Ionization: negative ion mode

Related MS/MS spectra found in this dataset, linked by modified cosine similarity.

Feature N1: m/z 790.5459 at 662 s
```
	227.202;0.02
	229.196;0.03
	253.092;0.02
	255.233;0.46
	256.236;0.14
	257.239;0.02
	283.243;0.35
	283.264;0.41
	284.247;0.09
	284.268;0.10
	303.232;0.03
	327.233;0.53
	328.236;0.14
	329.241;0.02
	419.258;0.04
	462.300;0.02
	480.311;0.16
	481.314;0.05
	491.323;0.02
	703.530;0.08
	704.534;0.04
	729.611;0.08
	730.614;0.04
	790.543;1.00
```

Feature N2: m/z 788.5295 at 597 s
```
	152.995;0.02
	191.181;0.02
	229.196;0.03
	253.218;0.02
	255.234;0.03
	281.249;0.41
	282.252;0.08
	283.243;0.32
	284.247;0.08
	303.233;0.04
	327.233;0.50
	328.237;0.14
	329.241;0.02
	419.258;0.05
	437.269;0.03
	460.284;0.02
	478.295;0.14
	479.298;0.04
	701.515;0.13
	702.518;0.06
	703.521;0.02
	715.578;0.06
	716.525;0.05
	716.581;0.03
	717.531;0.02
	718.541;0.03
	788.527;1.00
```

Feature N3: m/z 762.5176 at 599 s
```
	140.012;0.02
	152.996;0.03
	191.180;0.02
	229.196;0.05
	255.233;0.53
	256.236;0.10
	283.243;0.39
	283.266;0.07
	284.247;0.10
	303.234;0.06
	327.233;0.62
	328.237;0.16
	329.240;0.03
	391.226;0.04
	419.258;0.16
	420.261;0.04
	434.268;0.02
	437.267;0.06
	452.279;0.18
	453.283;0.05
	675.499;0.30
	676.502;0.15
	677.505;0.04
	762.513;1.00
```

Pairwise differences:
N2 = N3 +C2H2 (26.012)
N1 = N3 +C2H4 (28.028)

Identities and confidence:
N3: C43H73NO8P-; most likely C43H74NO8P as [M-H]-. No structure assigned. Likely class: Glycerophospholipids.
N2: Main product ions: 303.233 C20H31O2-, 283.243 C21H31-, 281.249 C18H33O2-, 229.196 C17H25-. [M-H]- of PE 18:1_22:6, C45H76NO8P (rule-based lipid annotation).
N1: phosphatidylethanolamine; PE 18:0_22:6; C45H78NO8P; [M-H]-.
